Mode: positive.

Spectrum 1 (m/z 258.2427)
62.0600	999	C2H8NO+
113.0595	497	C6H9O2+
150.1283	405
195.1908	299
Best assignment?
Composition C15H32NO2+; not identified further. It comes off at 2.3 min. Energy setting: 30.
Chance of each structure for C15H31NO2 [M+H]+: NAE 13:0, CCCCCCCCCCCCC(=O)NCCO (0.16) | something else (0.84)

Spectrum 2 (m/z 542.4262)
68.9938	206
71.0853	555	C5H11+
83.0861	218	C6H11+
85.1011	633	C6H13+
89.0597	568	C4H9O2+
133.0858	999	C6H13O3+
146.9818	431
327.2010	311	C14H31O8+
Which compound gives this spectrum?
Ion C27H60NO9+, likely [M+NH4]+ of C27H56O9; structure open. Class: Organooxygen compounds. It comes off at 2.3 min. Energy setting: 30.
Chance of each structure for C27H56O9 [M+NH4]+: CCCCCCCCCCOCC(C)OCCOCCOCCOCCOCCOCCOCCO (0.30) | CCCCCCCCCCCOCCOCCOCCOCCOCCOCCOCCOCCO (0.18) | CCCCCCCCCCCCOCOCCOCCOCCOCCOCCOCCOCCO (0.04) | something else (0.48)

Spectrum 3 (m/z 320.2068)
62.0601	415	C2H8NO+
97.0648	598	C6H9O+
113.0598	999	C6H9O2+
115.0757	595	C6H11O2+
127.0745	441	C7H11O2+
Best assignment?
Composition C15H30NO6+; not identified further. It comes off at 2.3 min. Energy setting: 30.

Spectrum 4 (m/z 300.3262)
73.9964	54
123.0813	76
244.2635	141	C15H34NO+ (loss of C4H8)
300.3263	999	precursor
Best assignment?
Composition C19H42NO+; not identified further. It comes off at 2.4 min. Energy setting: 30.

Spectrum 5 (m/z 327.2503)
61.9210	46
74.0086	53
123.0414	81
123.0806	86	C8H11O+
123.1174	75	C9H15+
327.2509	999	precursor
What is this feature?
Ion C17H36NaO4+, likely [M+Na]+ of C17H36O4; structure open. Another ion of the same compound would help confirm this. It comes off at 2.4 min. Energy setting: 30.

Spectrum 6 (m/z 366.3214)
57.0699	646	C4H9+
71.0856	688	C5H11+
78.9233	189
85.1011	999	C6H13+
89.0595	246
131.0706	185	C6H11O3+
133.0863	305
151.0971	491	C6H15O4+
184.0713	206
197.1739	191
338.9492	213
What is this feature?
Ion C19H44NO5+, likely [M+NH4]+ of C19H40O5; structure open. It comes off at 2.5 min. Energy setting: 30.
Chance of each structure for C19H40O5 [M+NH4]+: 2-[2-[2-(2-undecoxyethoxy)ethoxy]ethoxy]ethanol, CCCCCCCCCCCOCCOCCOCCOCCO (0.15) | 2-[2-[2-[2-(2-methyldecoxy)ethoxy]ethoxy]ethoxy]ethanol, CCCCCCCCC(C)COCCOCCOCCOCCO (0.03) | something else (0.82)

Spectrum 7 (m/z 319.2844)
57.0699	702	C4H9+
59.0492	337	C3H7O+
62.8920	175
71.0855	889	C5H11+
83.0857	180	C6H11+
85.1009	999	C6H13+
89.0594	185
99.0437	190	C5H7O2+
101.0599	187	C5H9O2+
113.0600	227	C6H9O2+
Annotation?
Ion C18H39O4+, likely [M+H]+ of C18H38O4; structure open. It comes off at 3.0 min. Energy setting: 30.

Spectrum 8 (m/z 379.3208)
97.0650	862	C6H9O+
99.0440	999	C5H7O2+
109.1010	803	C8H13+
133.0865	673
Which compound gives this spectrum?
Composition C24H43O3+; not identified further. It comes off at 3.1 min. Energy setting: 30.

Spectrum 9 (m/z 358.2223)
56.0547	353
74.0965	410	C4H12N+
88.1122	999	C5H14N+
102.0563	320
102.1274	396	C6H16N+
208.9350	323
280.0047	371
Which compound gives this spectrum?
Composition C18H32NO6+; not identified further. Another ion of the same compound would help confirm this. It comes off at 3.2 min. Energy setting: 30.

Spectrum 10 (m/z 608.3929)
86.0965	31
104.1065	19
184.0732	999	C5H15NO4P+
185.0771	33
186.0772	16
286.7515	11
313.2754	16
508.2577	14
608.3847	18	precursor
Which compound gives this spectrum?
Composition C30H59NO9P+; not identified further. It comes off at 3.2 min. Energy setting: 30.

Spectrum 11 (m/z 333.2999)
57.0698	999	C4H9+
59.0491	212	C3H7O+
71.0856	934	C5H11+
71.0899	182
85.1012	572	C6H13+
89.0593	897
95.0853	166	C7H11+
97.0645	218	C6H9O+
101.0592	205	C5H9O2+
113.0596	235	C6H9O2+
115.0754	163	C6H11O2+
151.0966	430	C6H15O4+
Annotation?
Composition C19H41O4+; not identified further. It comes off at 3.3 min. Energy setting: 30.

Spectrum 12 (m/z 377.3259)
57.0699	597	C4H9+
59.0603	559
71.0854	634	C5H11+
79.9214	230
85.1008	410	C6H13+
89.0595	999
97.0650	385	C6H9O+
99.0444	227	C5H7O2+
111.0811	218	C7H11O+
113.0600	205	C6H9O2+
123.0806	243	C8H11O+
133.0862	569
184.0737	257
195.1205	345
What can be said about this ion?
Ion C21H45O5+, likely [M+H]+ of C21H44O5; structure open. It comes off at 3.3 min. Energy setting: 30.
Chance of each structure for C21H44O5 [M+H]+: 2-[2-[2-(2-tridecoxyethoxy)ethoxy]ethoxy]ethanol, CCCCCCCCCCCCCOCCOCCOCCOCCO (0.44) | something else (0.56)

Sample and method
Sample origin: Caenorhabditis elegans
Mass spectrometer: Thermo Orbitrap ID-X Tribrid
Run details: method: positive mode lipidomics, C18; time: day 1 adult; medium: NGM plates with OP50, 51 mM NaCl; material: whole worms (day 1 adults); genotype: osm-8(dr170) mutant; sample source: C.Elegans tissue
Study: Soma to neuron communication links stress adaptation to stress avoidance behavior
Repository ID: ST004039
